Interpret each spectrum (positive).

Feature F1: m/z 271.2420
dominant (50-100%): 271.2419 [precursor]. intermediate (10-50%): 95.0855 [C7H11+] / 109.1012 [C8H13+] / 201.1637 [C15H21+ (C5H10 lost)]. minor (0-10%): 215.1794 [C16H23+ (C4H8 lost)] / 119.0854 [C9H11+] / 161.1325 [C12H17+] / 159.1167 [C12H15+] / 107.0855 [C8H11+] / 175.1481 [C13H19+ (C7H12 lost)] / 121.1012 [C9H13+] / 173.1326 [C13H17+ (C7H14 lost)] / 149.1325 [C11H17+] / 133.1011 [C10H13+] / 187.1480 [C14H19+ (C6H12 lost)] / 145.1011 [C11H13+] / 147.1168 [C11H15+] / 163.1481 [C12H19+].
Interpretation: Ion formula C20H31+; adduct and structure open. RT = 6.9 min

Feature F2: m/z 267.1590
dominant (50-100%): 175.1118 [C12H15O+ (C3H8O3 lost)] / 189.1274 [C13H17O+ (C2H6O3 lost)] / 207.1379 [C13H19O2+ (C2H4O2 lost)] / 217.1223 [C14H17O2+ (CH6O2 lost)] / 147.1167 [C11H15+] / 163.1118 [C11H15O+] / 157.1012 [C12H13+] / 145.1012 [C11H13+] / 267.1591 [precursor] / 171.1167 [C13H15+ (C2H8O4 lost)] / 161.1325 [C12H17+]. intermediate (10-50%): 119.0854 [C9H11+] / 105.0698 [C8H9+] / 249.1485 [C15H21O3+ (H2O lost)] / 205.1222 [C13H17O2+ (C2H6O2 lost)] / 147.0804 [C10H11O+] / 133.0648 [C9H9O+] / 219.1378 [C14H19O2+ (CH4O2 lost)].
Interpretation: Ion formula C15H23O4+; adduct and structure open. This ion alone may not settle the call. RT = 6.9 min

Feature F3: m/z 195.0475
dominant (50-100%): 195.0473 [precursor]. intermediate (10-50%): 177.0368 [C10H9OS+ (H2O lost)] / 153.0368 [C8H9OS+ (C2H2O lost)] / 149.0419 [C9H9S+ (CH2O2 lost)] / 134.0184 [C8H6S+•]. minor (0-10%): 180.0238 [C9H8O2S+•] / 165.0004 [C8H5O2S+ (C2H6 lost)] / 115.0542 [C9H7+ (CH4O2S lost)] / 116.0620 / 105.0699 [C8H9+ (C2H2O2S lost)] / 82.9951 / 91.0542 / 138.0133 / 85.0107.
Interpretation: Ion C10H11O2S+, likely [M+H]+ of C10H10O2S; structure open. RT = 6.8 min

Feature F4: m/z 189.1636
dominant (50-100%): 189.1636 [precursor]. intermediate (10-50%): 147.1167 [C11H15+ (C3H6 lost)] / 119.0854 [C9H11+ (C5H10 lost)] / 133.1011 [C10H13+ (C4H8 lost)] / 105.0698 [C8H9+ (C6H12 lost)] / 95.0855 [C7H11+ (C7H10 lost)] / 145.1012 [C11H13+ (C3H8 lost)] / 107.0854 [C8H11+ (C6H10 lost)] / 161.1324 [C12H17+ (C2H4 lost)] / 147.0804. minor (0-10%): 81.0700 [C6H9+] / 171.1167 / 91.0542 [C7H7+ (C7H14 lost)] / 69.0701 [C5H9+] / 133.0647 / 143.0854 / 129.0697 / 121.1014 [C9H13+ (C5H8 lost)].
Interpretation: Ion formula C14H21+; adduct and structure open. RT = 6.9 min

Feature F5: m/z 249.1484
dominant (50-100%): 249.1485 [precursor] / 147.1168 [C11H15+] / 189.1274 [C13H17O+ (C2H4O2 lost)]. intermediate (10-50%): 175.1117 [C12H15O+ (C3H6O2 lost)] / 217.1223 [C14H17O2+ (CH4O lost)] / 147.0805 [C10H11O+] / 161.1324 [C12H17+ (C3H4O3 lost)] / 105.0699 [C8H9+] / 119.0855 [C9H11+] / 171.1168 [C13H15+ (C2H6O3 lost)] / 133.0647 [C9H9O+] / 205.1225 [C13H17O2+ (C2H4O lost)] / 157.1013 [C12H13+ (C3H8O3 lost)]. minor (0-10%): 133.1011 [C10H13+] / 145.1010 [C11H13+] / 91.0543 [C7H7+] / 131.0855 [C10H11+] / 199.1114 [C14H15O+ (CH6O2 lost)].
Interpretation: Ion formula C15H21O3+; adduct and structure open. Possibly an in-source product of F2. RT = 6.9 min

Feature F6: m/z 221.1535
dominant (50-100%): 147.1167 [C11H15+ (C3H6O2 lost)] / 161.1324 [C12H17+ (C2H4O2 lost)]. intermediate (10-50%): 105.0699 [C8H9+] / 119.0855 [C9H11+] / 189.1273 [C13H17O+ (CH4O lost)] / 221.1537 [precursor] / 145.1011 [C11H13+ (C3H8O2 lost)] / 91.0543 [C7H7+]. minor (0-10%): 133.1014 [C10H13+ (C4H8O2 lost)] / 93.0698 [C7H9+] / 147.0803 [C10H11O+ (C4H10O lost)] / 133.0645 [C9H9O+ (C5H12O lost)] / 107.0855 [C8H11+] / 171.1172 [C13H15+ (CH6O2 lost)] / 90.9766 / 143.0855 / 81.0700 / 79.0544.
Interpretation: Ion formula C14H21O2+; adduct and structure open. RT = 6.9 min

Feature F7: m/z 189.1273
dominant (50-100%): 189.1273 [precursor]. intermediate (10-50%): 147.1167 [C11H15+ (C2H2O lost)] / 119.0854 [C9H11+ (C4H6O lost)] / 133.1011 [C10H13+ (C3H4O lost)] / 105.0699 [C8H9+ (C5H8O lost)] / 145.1011 [C11H13+ (C2H4O lost)] / 147.0804 [C10H11O+ (C3H6 lost)] / 95.0855 [C7H11+ (C6H6O lost)] / 161.1326 [C12H17+ (CO lost)] / 171.1171 [C13H15+ (H2O lost)] / 133.0648 [C9H9O+ (C4H8 lost)] / 107.0854 [C8H11+ (C5H6O lost)] / 91.0542 [C7H7+ (C6H10O lost)]. minor (0-10%): 143.0853 [C11H11+ (C2H6O lost)] / 129.0696 [C10H9+ (C3H8O lost)] / 93.0698 [C7H9+ (C6H8O lost)] / 81.0701 [C6H9+] / 121.1010 [C9H13+ (C4H4O lost)].
Interpretation: Ion formula C13H17O+; adduct and structure open. Possibly an in-source product of F2. RT = 6.9 min

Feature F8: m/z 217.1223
dominant (50-100%): 217.1224 [precursor]. intermediate (10-50%): 189.1273 [C13H17O+ (CO lost)] / 175.1116 [C12H15O+ (C2H2O lost)] / 175.0753 [C11H11O2+ (C3H6 lost)] / 147.0802 [C10H11O+ (C4H6O lost)] / 199.1116 [C14H15O+ (H2O lost)] / 171.1168 [C13H15+ (CH2O2 lost)] / 173.0962 [C12H13O+ (C2H4O lost)]. minor (0-10%): 157.1014 [C12H13+ (C2H4O2 lost)] / 105.0699 [C8H9+] / 161.0963 [C11H13O+ (C3H4O lost)] / 129.0697 [C10H9+ (C4H8O2 lost)] / 133.0649 [C9H9O+ (C5H8O lost)] / 145.1013 [C11H13+ (C3H4O2 lost)] / 143.0858 [C11H11+ (C3H6O2 lost)] / 119.0854 [C9H11+ (C5H6O2 lost)] / 91.0541 [C7H7+] / 159.0804 [C11H11O+ (C3H6O lost)].
Interpretation: Ion formula C14H17O2+; adduct and structure open. May be an in-source fragment of F2. RT = 6.9 min

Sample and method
Acquired on: Q Exactive
Preparation in this study: Natural product library plates analysed by LC-MS/MS, Q Exactive, positive ionisation mode.
Material: natural product library plate
Method: Q Exactive, positive mode
Dataset: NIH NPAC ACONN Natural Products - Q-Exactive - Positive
